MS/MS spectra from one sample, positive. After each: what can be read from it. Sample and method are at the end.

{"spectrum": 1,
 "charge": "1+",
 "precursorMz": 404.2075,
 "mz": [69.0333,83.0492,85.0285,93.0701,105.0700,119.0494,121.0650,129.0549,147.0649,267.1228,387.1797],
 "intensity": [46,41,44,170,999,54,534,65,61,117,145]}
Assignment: Ion formula C22H30NO6+; adduct and structure open. Estimated probability 1.00. Retention 9.0 min.
Peaks:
387.1797: C22H27O6+ (NH3 lost)
267.1228: C14H19O5+
147.0649: C6H11O4+
129.0549: C6H9O3+
121.0650: C8H9O+
119.0494: C8H7O+
105.0700: C8H9+
93.0701: C7H9+
85.0285: C4H5O2+
83.0492: C5H7O+
69.0333: C4H5O+

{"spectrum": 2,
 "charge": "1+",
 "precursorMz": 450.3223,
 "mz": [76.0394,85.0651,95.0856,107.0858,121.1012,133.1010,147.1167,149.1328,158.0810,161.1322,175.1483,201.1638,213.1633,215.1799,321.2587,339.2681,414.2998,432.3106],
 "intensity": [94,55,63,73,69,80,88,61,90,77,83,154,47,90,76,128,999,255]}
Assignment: Level 2: Glycoursodeoxycholic acid | C26H43NO5 | [M+H]+ | CC(CCC(=O)NCC(=O)O)C1CCC2C3C(O)CC4CC(O)CCC4(C)C3CCC12C Ambiguous: glycodeoxycholic acid (CC(CCC(=O)NCC(=O)O)C1CCC2C3CCC4CC(O)CCC4(C)C3CC(O)C12C) fits too. Compound class: Lipids and lipid-like molecules > Steroids and steroid derivatives. Retention 9.2 min.
Peaks:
432.3106: C26H42NO4+ (H2O lost)
414.2998: C26H40NO3+ (2 H2O lost)
339.2681: C24H35O+
321.2587: C24H33+
215.1799: C16H23+
213.1633: C16H21+
201.1638: C15H21+
175.1483: C13H19+
161.1322: C12H17+
158.0810: C7H12NO3+
149.1328: C11H17+
147.1167: C11H15+
133.1010: C10H13+
121.1012: C9H13+
107.0858: C8H11+
95.0856: C7H11+
85.0651: C5H9O+
76.0394: C2H6NO2+

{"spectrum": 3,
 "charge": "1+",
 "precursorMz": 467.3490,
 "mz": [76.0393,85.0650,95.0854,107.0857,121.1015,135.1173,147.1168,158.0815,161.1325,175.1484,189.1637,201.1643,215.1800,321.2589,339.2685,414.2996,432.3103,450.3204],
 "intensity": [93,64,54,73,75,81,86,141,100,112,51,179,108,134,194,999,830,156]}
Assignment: [M+NH4]+ of C26H43NO5. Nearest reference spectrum Glycoursodeoxycholic acid, OC1CC2CC(O)CCC2(C)C2CCC3(C)C(C(C)CCC(=O)NCC(=O)O)CCC3C12; the fit is partial, so an isomer is as likely. (Lipids and lipid-like molecules / Steroids and steroid derivatives). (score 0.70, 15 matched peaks). Retention 9.2 min.
Peaks:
450.3204: C26H44NO5+ (NH3 lost)
432.3103: C26H42NO4+ (H2O + NH3 lost)
414.2996: C26H40NO3+ (2 H2O + NH3 lost)
339.2685: C24H35O+
321.2589: C24H33+
215.1800: C16H23+
201.1643: C15H21+
189.1637: C14H21+
175.1484: C13H19+
161.1325: C12H17+
158.0815: C7H12NO3+
147.1168: C11H15+
76.0393: C2H6NO2+

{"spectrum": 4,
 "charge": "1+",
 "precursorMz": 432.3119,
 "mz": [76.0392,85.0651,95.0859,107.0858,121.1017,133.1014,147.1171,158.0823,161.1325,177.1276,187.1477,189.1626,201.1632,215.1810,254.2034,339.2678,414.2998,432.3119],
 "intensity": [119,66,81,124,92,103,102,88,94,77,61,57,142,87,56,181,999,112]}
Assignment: Ion formula C26H42NO4+; adduct and structure open. Likely class: Steroids and steroid derivatives. Estimated probability 1.00. Retention 9.3 min.
Peaks:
432.3119: C26H42NO4+ (precursor)
414.2998: C26H40NO3+ (H2O lost)
339.2678: C24H35O+ (C2H7NO3 lost)
215.1810: C16H23+
201.1632: C15H21+
189.1626: C14H21+
187.1477: C14H19+
177.1276: C12H17O+
161.1325: C12H17+
158.0823: C7H12NO3+
147.1171: C11H15+
133.1014: C10H13+
121.1017: C9H13+
107.0858: C8H11+
95.0859: C7H11+
85.0651: C5H9O+
76.0392: C2H6NO2+

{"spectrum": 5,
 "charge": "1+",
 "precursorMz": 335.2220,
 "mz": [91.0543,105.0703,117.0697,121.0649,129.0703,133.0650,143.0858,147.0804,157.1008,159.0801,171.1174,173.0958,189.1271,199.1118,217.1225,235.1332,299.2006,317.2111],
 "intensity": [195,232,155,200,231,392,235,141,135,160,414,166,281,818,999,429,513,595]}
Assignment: Ion formula C20H31O4+; adduct and structure open. Estimated probability 1.00. Retention 9.3 min.
Peaks:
317.2111: C20H29O3+ (H2O lost)
299.2006: C20H27O2+ (2 H2O lost)
235.1332: C14H19O3+
217.1225: C14H17O2+
189.1271: C13H17O+
173.0958: C12H13O+
171.1174: C13H15+
159.0801: C11H11O+
157.1008: C12H13+
147.0804: C10H11O+
143.0858: C11H11+
133.0650: C9H9O+
129.0703: C10H9+
121.0649: C8H9O+
117.0697: C9H9+
105.0703: C8H9+
91.0543: C7H7+

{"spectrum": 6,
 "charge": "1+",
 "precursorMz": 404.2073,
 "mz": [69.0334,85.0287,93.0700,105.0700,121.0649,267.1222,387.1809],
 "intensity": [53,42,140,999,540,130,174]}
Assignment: Likely formula C22H26O6 ([M+NH4]+, ion C22H30NO6+). Estimated probability 0.94. Retention 9.3 min.
Peaks:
387.1809: C22H27O6+ (NH3 lost)
267.1222: C14H19O5+
121.0649: C8H9O+
105.0700: C8H9+
93.0700: C7H9+
85.0287: C4H5O2+
69.0334: C4H5O+
Possible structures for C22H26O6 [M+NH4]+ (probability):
47% Cc1ccc(C2OC3COC(c4ccc(C)cc4)OC3C(C(O)CO)O2)cc1
9% Cc1ccc(C2OCC(C(O)C(O)C3COC(c4ccc(C)cc4)O3)O2)cc1
4% Cc1ccccc1C1OC2COC(c3ccccc3C)OC2C(C(O)CO)O1
3% Cc1ccc(C2OCC(C3OC(c4ccc(C)cc4)OC3C(O)CO)O2)cc1
37% something else

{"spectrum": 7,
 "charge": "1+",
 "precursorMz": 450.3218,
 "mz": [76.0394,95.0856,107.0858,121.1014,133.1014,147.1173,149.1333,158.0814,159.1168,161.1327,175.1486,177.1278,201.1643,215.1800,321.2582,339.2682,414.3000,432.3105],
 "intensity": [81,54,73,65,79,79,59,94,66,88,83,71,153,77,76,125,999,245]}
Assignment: [M+H]+, C26H43NO5, CC(CCC(=O)NCC(=O)O)C1CCC2C3C(O)CC4CC(O)CCC4(C)C3CCC12C, Glycoursodeoxycholic acid [level 2] Could also be glycodeoxycholic acid (CC(CCC(=O)NCC(=O)O)C1CCC2C3CCC4CC(O)CCC4(C)C3CC(O)C12C). Belongs to Lipids and lipid-like molecules > Steroids and steroid derivatives. Co-elutes with scan 3, which gives this ion as a fragment: possibly formed in the source. Retention 9.3 min.
Peaks:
432.3105: C26H42NO4+ (H2O lost)
414.3000: C26H40NO3+ (2 H2O lost)
339.2682: C24H35O+
321.2582: C24H33+
215.1800: C16H23+
201.1643: C15H21+
177.1278: C12H17O+
175.1486: C13H19+
161.1327: C12H17+
159.1168: C12H15+
158.0814: C7H12NO3+
149.1333: C11H17+
147.1173: C11H15+
133.1014: C10H13+
121.1014: C9H13+
107.0858: C8H11+
95.0856: C7H11+
76.0394: C2H6NO2+

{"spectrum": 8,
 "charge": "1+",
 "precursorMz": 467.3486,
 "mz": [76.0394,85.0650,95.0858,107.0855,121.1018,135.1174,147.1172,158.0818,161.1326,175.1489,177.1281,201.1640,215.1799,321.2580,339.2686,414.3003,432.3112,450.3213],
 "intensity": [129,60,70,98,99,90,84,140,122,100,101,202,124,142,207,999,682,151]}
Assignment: Level 3: C26H43NO5 | [M+NH4]+ | Glycoursodeoxycholic acid or isomer | CC(CCC(=O)NCC(=O)O)C1CCC2C3C(O)CC4CC(O)CCC4(C)C3CCC12C. Compound class: Lipids and lipid-like molecules / Steroids and steroid derivatives. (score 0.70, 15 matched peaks). Retention 9.3 min.
Peaks:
450.3213: C26H44NO5+ (NH3 lost)
432.3112: C26H42NO4+ (H2O + NH3 lost)
414.3003: C26H40NO3+ (2 H2O + NH3 lost)
339.2686: C24H35O+
321.2580: C24H33+
215.1799: C16H23+
201.1640: C15H21+
177.1281: C12H17O+
175.1489: C13H19+
161.1326: C12H17+
158.0818: C7H12NO3+
147.1172: C11H15+
76.0394: C2H6NO2+

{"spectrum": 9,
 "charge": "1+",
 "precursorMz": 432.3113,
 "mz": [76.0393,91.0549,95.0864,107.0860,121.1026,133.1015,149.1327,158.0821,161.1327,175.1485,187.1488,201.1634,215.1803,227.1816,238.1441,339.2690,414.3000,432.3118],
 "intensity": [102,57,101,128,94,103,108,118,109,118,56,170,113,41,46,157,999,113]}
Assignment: Ion formula C26H42NO4+; adduct and structure open. Likely class: Steroids and steroid derivatives. Estimated probability 1.00. Retention 9.3 min.
Peaks:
432.3118: C26H42NO4+ (precursor)
414.3000: C26H40NO3+ (H2O lost)
339.2690: C24H35O+ (C2H7NO3 lost)
238.1441: C13H20NO3+
215.1803: C16H23+
201.1634: C15H21+
187.1488: C14H19+
175.1485: C13H19+
161.1327: C12H17+
158.0821: C7H12NO3+
149.1327: C11H17+
133.1015: C10H13+
107.0860: C8H11+
95.0864: C7H11+
91.0549: C7H7+
76.0393: C2H6NO2+

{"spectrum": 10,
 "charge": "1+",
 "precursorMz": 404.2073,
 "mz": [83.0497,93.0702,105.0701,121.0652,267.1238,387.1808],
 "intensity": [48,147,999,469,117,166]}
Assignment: Likely formula C22H26O6 ([M+NH4]+, ion C22H30NO6+). Estimated probability 0.94. Retention 9.3 min.
Peaks:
387.1808: C22H27O6+ (NH3 lost)
267.1238: C14H19O5+
121.0652: C8H9O+
105.0701: C8H9+
93.0702: C7H9+
83.0497: C5H7O+
Possible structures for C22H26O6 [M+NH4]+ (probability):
47% Cc1ccc(C2OC3COC(c4ccc(C)cc4)OC3C(C(O)CO)O2)cc1
9% Cc1ccc(C2OCC(C(O)C(O)C3COC(c4ccc(C)cc4)O3)O2)cc1
4% Cc1ccccc1C1OC2COC(c3ccccc3C)OC2C(C(O)CO)O1
3% Cc1ccc(C2OCC(C3OC(c4ccc(C)cc4)OC3C(O)CO)O2)cc1
37% something else

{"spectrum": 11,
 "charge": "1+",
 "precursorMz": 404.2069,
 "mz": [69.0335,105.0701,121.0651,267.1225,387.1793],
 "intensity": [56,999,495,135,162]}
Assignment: Likely formula C22H26O6 ([M+NH4]+, ion C22H30NO6+). Estimated probability 0.94. Retention 9.3 min.
Peaks:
387.1793: C22H27O6+ (NH3 lost)
267.1225: C14H19O5+
121.0651: C8H9O+
105.0701: C8H9+
69.0335: C4H5O+
Possible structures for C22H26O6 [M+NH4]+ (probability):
47% Cc1ccc(C2OC3COC(c4ccc(C)cc4)OC3C(C(O)CO)O2)cc1
9% Cc1ccc(C2OCC(C(O)C(O)C3COC(c4ccc(C)cc4)O3)O2)cc1
4% Cc1ccccc1C1OC2COC(c3ccccc3C)OC2C(C(O)CO)O1
3% Cc1ccc(C2OCC(C3OC(c4ccc(C)cc4)OC3C(O)CO)O2)cc1
37% something else

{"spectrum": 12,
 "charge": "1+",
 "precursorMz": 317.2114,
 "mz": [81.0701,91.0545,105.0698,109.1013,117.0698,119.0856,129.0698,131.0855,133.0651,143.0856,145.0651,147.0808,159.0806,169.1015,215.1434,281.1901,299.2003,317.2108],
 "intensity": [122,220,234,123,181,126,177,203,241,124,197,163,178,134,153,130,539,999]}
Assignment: Ion formula C20H29O3+; adduct and structure open. Estimated probability 1.00. Retention 9.3 min.
Peaks:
317.2108: C20H29O3+ (precursor)
299.2003: C20H27O2+ (H2O lost)
281.1901: C20H25O+ (2 H2O lost)
215.1434: C15H19O+
169.1015: C13H13+
159.0806: C11H11O+
147.0808: C10H11O+
145.0651: C10H9O+
143.0856: C11H11+
133.0651: C9H9O+
131.0855: C10H11+
129.0698: C10H9+
119.0856: C9H11+
117.0698: C9H9+
109.1013: C8H13+
105.0698: C8H9+
91.0545: C7H7+
81.0701: C6H9+

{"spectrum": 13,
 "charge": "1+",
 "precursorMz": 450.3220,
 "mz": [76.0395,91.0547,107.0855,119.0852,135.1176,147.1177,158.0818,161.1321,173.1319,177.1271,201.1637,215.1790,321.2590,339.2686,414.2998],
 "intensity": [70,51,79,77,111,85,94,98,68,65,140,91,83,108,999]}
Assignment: C26H43NO5, [M+H]+: Glycoursodeoxycholic acid or an isomer (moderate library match). CC12CCC3C(C(O)CC4CC(O)CCC43C)C1CCC2C(C)CCC(=O)NCC(=O)O Could also be glycodeoxycholic acid (CC(CCC(=O)NCC(=O)O)C1CCC2C3CCC4CC(O)CCC4(C)C3CC(O)C12C). (Lipids and lipid-like molecules / Steroids and steroid derivatives). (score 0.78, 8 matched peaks). Retention 9.5 min.
Peaks:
414.2998: C26H40NO3+ (2 H2O lost)
339.2686: C24H35O+
321.2590: C24H33+
215.1790: C16H23+
201.1637: C15H21+
161.1321: C12H17+
158.0818: C7H12NO3+
76.0395: C2H6NO2+

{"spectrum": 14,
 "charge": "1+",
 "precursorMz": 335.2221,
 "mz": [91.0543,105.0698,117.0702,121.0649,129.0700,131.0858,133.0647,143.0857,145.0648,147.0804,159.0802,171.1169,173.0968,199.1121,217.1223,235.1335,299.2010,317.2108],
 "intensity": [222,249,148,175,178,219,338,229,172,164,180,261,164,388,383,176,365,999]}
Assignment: Ion formula C20H31O4+; adduct and structure open. Estimated probability 1.00. Retention 9.5 min.
Peaks:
317.2108: C20H29O3+ (H2O lost)
299.2010: C20H27O2+ (2 H2O lost)
235.1335: C14H19O3+
217.1223: C14H17O2+
173.0968: C12H13O+
171.1169: C13H15+
159.0802: C11H11O+
147.0804: C10H11O+
145.0648: C10H9O+
143.0857: C11H11+
133.0647: C9H9O+
131.0858: C10H11+
129.0700: C10H9+
121.0649: C8H9O+
117.0702: C9H9+
105.0698: C8H9+
91.0543: C7H7+
Possible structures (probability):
35% delta-12-PGJ2 (LMFA03010020), CCCCCC(O)CC=C1C(=O)C=CC1CC=CCCCC(=O)O as [M+H]+
14% delta-12-Prostaglandin D2, CCCCCC(O)CC=C1C(=O)CC(O)C1CC=CCCCC(=O)O as [M+H-H2O]+
51% something else

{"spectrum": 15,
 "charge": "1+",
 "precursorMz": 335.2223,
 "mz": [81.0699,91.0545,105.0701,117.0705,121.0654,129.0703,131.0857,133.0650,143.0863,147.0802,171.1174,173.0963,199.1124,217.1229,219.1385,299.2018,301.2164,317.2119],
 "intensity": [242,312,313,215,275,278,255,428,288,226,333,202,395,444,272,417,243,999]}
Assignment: Ion formula C20H31O4+; adduct and structure open. Estimated probability 1.00. Retention 9.6 min.
Peaks:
317.2119: C20H29O3+ (H2O lost)
299.2018: C20H27O2+ (2 H2O lost)
219.1385: C14H19O2+
217.1229: C14H17O2+
173.0963: C12H13O+
171.1174: C13H15+
147.0802: C10H11O+
143.0863: C11H11+
133.0650: C9H9O+
131.0857: C10H11+
129.0703: C10H9+
121.0654: C8H9O+
117.0705: C9H9+
105.0701: C8H9+
91.0545: C7H7+
81.0699: C6H9+

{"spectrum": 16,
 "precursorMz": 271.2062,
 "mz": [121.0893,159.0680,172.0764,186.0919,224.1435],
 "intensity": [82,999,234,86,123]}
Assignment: Not annotated. Retention 10.1 min.

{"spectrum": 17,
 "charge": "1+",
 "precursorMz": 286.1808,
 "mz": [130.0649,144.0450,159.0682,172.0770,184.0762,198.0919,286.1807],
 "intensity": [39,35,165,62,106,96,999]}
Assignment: Level 4: C18H23NO2 | [M+H]+. Retention 10.1 min.
Peaks:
286.1807: C18H24NO2+ (precursor)
198.0919: C13H12NO+ (C5H12O lost)
184.0762: C12H10NO+
172.0770: C11H10NO+
159.0682: C10H9NO+•
144.0450: C9H6NO+
130.0649: C9H8N+

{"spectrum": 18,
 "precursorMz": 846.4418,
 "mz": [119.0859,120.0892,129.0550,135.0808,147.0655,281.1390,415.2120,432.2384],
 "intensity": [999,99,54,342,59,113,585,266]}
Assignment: No annotation. Retention 10.1 min.

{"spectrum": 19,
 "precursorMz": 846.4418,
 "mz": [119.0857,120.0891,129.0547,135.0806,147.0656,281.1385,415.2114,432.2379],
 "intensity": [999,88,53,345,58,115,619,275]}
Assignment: Unknown. Retention 10.2 min.

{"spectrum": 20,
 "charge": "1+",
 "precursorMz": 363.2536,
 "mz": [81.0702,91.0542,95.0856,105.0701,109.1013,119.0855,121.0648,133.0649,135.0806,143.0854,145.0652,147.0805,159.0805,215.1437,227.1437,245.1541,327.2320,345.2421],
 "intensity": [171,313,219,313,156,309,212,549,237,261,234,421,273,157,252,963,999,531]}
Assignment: Ion formula C22H35O4+; adduct and structure open. Estimated probability 1.00. Retention 10.5 min.
Peaks:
345.2421: C22H33O3+ (H2O lost)
327.2320: C22H31O2+ (2 H2O lost)
245.1541: C16H21O2+
215.1437: C15H19O+
159.0805: C11H11O+
147.0805: C10H11O+
145.0652: C10H9O+
143.0854: C11H11+
135.0806: C9H11O+
133.0649: C9H9O+
121.0648: C8H9O+
119.0855: C9H11+
109.1013: C8H13+
105.0701: C8H9+
95.0856: C7H11+
91.0542: C7H7+
81.0702: C6H9+

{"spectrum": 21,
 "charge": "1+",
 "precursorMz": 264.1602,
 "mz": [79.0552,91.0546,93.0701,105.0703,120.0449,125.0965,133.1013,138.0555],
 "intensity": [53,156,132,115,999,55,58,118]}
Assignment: Likely formula C15H21NO3 ([M+H]+, ion C15H22NO3+). Likely class: Benzene and substituted derivatives. Estimated probability 0.93. Retention 10.9 min.
Peaks:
138.0555: C7H8NO2+
133.1013: C10H13+
125.0965: C8H13O+
120.0449: C7H6NO+
105.0703: C8H9+
93.0701: C7H9+
91.0546: C7H7+
79.0552: C6H7+
Possible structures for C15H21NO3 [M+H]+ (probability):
35% N-octanoylanthranilic acid, CCCCCCCC(=O)Nc1ccccc1C(=O)O
7% octanoyl 2-aminobenzoate, CCCCCCCC(=O)OC(=O)c1ccccc1N
58% something else

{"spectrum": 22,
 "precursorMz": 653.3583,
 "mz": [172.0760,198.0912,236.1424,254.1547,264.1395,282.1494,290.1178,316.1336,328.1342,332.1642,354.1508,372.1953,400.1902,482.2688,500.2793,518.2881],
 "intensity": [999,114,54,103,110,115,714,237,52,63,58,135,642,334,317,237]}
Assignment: No confident match or formula. Retention 11.0 min.

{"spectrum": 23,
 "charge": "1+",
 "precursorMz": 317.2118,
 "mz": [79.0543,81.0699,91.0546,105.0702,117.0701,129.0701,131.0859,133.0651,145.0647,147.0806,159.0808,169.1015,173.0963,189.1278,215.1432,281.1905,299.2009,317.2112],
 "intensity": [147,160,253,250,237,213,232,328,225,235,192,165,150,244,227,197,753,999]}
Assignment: Ion formula C20H29O3+; adduct and structure open. Estimated probability 1.00. Retention 11.3 min.
Peaks:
317.2112: C20H29O3+ (precursor)
299.2009: C20H27O2+ (H2O lost)
281.1905: C20H25O+ (2 H2O lost)
215.1432: C15H19O+
189.1278: C13H17O+
173.0963: C12H13O+
169.1015: C13H13+
159.0808: C11H11O+
147.0806: C10H11O+
145.0647: C10H9O+
133.0651: C9H9O+
131.0859: C10H11+
129.0701: C10H9+
117.0701: C9H9+
105.0702: C8H9+
91.0546: C7H7+
81.0699: C6H9+
79.0543: C6H7+

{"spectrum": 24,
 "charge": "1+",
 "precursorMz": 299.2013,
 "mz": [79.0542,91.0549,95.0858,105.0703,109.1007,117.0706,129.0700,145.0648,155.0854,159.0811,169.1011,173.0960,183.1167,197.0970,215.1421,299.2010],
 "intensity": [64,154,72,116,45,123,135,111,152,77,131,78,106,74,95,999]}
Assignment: Ion formula C20H27O2+; adduct and structure open. Estimated probability 1.00. Retention 11.3 min.
Peaks:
299.2010: C20H27O2+ (precursor)
215.1421: C15H19O+ (C5H8O lost)
197.0970: C14H13O+
183.1167: C14H15+
173.0960: C12H13O+
169.1011: C13H13+
159.0811: C11H11O+
155.0854: C12H11+
145.0648: C10H9O+
129.0700: C10H9+
117.0706: C9H9+
109.1007: C8H13+
105.0703: C8H9+
95.0858: C7H11+
91.0549: C7H7+
79.0542: C6H7+

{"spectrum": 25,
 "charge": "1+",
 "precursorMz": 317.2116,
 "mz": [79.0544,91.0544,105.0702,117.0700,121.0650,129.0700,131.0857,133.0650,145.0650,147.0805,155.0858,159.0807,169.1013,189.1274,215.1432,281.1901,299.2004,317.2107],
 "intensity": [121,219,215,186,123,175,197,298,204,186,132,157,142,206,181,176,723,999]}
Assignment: Ion formula C20H29O3+; adduct and structure open. Estimated probability 1.00. Retention 11.4 min.
Peaks:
317.2107: C20H29O3+ (precursor)
299.2004: C20H27O2+ (H2O lost)
281.1901: C20H25O+ (2 H2O lost)
215.1432: C15H19O+
189.1274: C13H17O+
169.1013: C13H13+
159.0807: C11H11O+
155.0858: C12H11+
147.0805: C10H11O+
145.0650: C10H9O+
133.0650: C9H9O+
131.0857: C10H11+
129.0700: C10H9+
121.0650: C8H9O+
117.0700: C9H9+
105.0702: C8H9+
91.0544: C7H7+
79.0544: C6H7+
Possible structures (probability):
30% 15-deoxy-PGJ2, CCCCCC=CC=C1C(=O)C=CC1CC=CCCCC(=O)O as [M+H]+
11% Prostaglandin J2, CCCCCC(O)C=CC1C(=O)C=CC1CC=CCCCC(=O)O as [M+H-H2O]+
5% 15-deoxy-Delta(12,14)-prostaglandin A2, CCCCCC=CC=C1C=CC(=O)C1CC=CCCCC(=O)O as [M+H]+
54% something else

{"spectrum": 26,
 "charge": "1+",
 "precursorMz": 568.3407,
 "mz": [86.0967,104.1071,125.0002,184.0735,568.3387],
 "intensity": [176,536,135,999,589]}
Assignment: Fragments are those of a lysophosphatidylcholine. Mass fits LPC 22:6, C30H50NO7P, as [M+H]+. The chain is known only by its carbons and double bonds. Retention 11.4 min.
Peaks:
568.3387: C30H51NO7P+ (precursor)
184.0735: C5H15NO4P+
125.0002: C2H6O4P+
104.1071: C5H14NO+
86.0967: C5H12N+

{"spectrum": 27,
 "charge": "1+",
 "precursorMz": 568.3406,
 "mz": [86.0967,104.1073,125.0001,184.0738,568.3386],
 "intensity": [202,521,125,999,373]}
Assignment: Lipid: LPC 22:6 (C30H50NO7P, [M+H]+). Double-bond position and branching are not determined. Retention 11.4 min.
Peaks:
568.3386: C30H51NO7P+ (precursor)
184.0738: C5H15NO4P+
125.0001: C2H6O4P+
104.1073: C5H14NO+
86.0967: C5H12N+

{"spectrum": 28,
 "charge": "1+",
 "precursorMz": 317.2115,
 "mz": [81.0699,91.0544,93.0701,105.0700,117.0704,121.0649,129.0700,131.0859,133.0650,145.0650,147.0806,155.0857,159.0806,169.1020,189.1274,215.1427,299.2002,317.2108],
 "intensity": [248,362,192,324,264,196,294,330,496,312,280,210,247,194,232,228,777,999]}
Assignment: Ion formula C20H29O3+; adduct and structure open. Estimated probability 1.00. Retention 11.5 min.
Peaks:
317.2108: C20H29O3+ (precursor)
299.2002: C20H27O2+ (H2O lost)
215.1427: C15H19O+
189.1274: C13H17O+
169.1020: C13H13+
159.0806: C11H11O+
155.0857: C12H11+
147.0806: C10H11O+
145.0650: C10H9O+
133.0650: C9H9O+
131.0859: C10H11+
129.0700: C10H9+
121.0649: C8H9O+
117.0704: C9H9+
105.0700: C8H9+
93.0701: C7H9+
91.0544: C7H7+
81.0699: C6H9+

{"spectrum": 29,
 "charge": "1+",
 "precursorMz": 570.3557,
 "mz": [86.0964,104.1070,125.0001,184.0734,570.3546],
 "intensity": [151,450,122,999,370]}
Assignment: [M+H]+ of LPC 22:5, C30H52NO7P (rule-based lipid annotation). Double-bond position and branching are not determined. Retention 11.7 min.
Peaks:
570.3546: C30H53NO7P+ (precursor)
184.0734: C5H15NO4P+
125.0001: C2H6O4P+
104.1070: C5H14NO+
86.0964: C5H12N+

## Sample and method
Organism: Mus musculus
Acquired on: impact II
Preparation in this study: Extracts of adherent cells and conditioned media analysed by LC-MS/MS on a Bruker impact II qTOF.
Run details: strain: RAW264.7; dose: MOI 200; material: conditioned medium; time: 24 h post exposure; treatment: exposed to B. thailandensis
Data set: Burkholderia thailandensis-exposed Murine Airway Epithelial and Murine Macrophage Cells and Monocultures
